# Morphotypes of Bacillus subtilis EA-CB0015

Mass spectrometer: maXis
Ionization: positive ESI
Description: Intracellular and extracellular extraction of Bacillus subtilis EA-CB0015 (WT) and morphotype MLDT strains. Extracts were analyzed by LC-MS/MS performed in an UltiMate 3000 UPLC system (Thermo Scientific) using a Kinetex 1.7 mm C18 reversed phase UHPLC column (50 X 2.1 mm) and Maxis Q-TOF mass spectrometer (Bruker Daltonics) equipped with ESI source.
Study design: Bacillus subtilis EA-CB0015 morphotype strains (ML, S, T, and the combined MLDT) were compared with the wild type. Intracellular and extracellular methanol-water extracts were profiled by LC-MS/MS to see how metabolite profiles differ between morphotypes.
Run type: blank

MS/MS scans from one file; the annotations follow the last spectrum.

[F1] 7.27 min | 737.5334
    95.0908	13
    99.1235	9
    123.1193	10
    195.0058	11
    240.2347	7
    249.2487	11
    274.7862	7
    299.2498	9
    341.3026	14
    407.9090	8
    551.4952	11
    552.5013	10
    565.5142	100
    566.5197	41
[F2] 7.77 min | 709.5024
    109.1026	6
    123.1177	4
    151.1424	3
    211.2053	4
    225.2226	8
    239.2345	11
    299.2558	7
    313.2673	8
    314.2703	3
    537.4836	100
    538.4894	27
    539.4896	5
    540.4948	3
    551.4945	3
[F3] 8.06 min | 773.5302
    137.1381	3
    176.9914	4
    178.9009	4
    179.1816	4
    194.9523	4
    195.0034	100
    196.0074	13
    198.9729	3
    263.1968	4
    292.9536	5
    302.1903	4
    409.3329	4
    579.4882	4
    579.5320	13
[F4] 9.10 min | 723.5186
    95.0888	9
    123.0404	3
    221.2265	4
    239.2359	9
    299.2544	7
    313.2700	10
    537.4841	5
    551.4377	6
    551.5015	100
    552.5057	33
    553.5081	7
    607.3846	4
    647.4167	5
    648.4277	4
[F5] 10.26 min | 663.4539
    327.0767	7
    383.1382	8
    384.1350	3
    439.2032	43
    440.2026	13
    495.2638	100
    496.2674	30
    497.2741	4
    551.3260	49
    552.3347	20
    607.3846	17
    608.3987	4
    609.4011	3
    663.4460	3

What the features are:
F1 (737.5334): Likely formula C39H77O10P ([M+H]+, ion C39H78O10P+). Likely class: Glycerophospholipids.
Annotated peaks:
195.0058 C5H8O6P+
F2 (709.5024): Likely formula C37H73O10P ([M+H]+, ion C37H74O10P+). Likely class: Glycerophospholipids.
Annotated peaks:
109.1026 C8H13+
123.1177 C9H15+
225.2226 C15H29O+
F3 (773.5302): Likely formula C40H79O10P ([M+Na]+, ion C40H79NaO10P+). Likely class: Glycerophospholipids.
Annotated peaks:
176.9914 C3H7NaO5P+
195.0034 C3H9NaO6P+
263.1968 C15H28NaO2+
F4 (723.5186): Ion formula probably C38H76O10P+.
Annotated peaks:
221.2265 C16H29+
239.2359 C16H31O+
F5 (663.4539): Neutral formula C42H63O4P ([M+H]+); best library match Tris(2,4-di-tert-butylphenyl)phosphate, SMILES CC(C)(C)c1cc(C(C)(C)C)ccc1OP(=O)(Oc1ccc(C(C)(C)C)cc1C(C)(C)C)Oc1ccc(C(C)(C)C)cc1C(C)(C)C. (Organic acids and derivatives / Organic phosphoric acids and derivatives).
Annotated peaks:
327.0767 C18H16O4P+
383.1382 C22H24O4P+
439.2032 C26H32O4P+
495.2638 C30H40O4P+ (loss of C12H24)
551.3260 C34H48O4P+ (loss of C8H16)
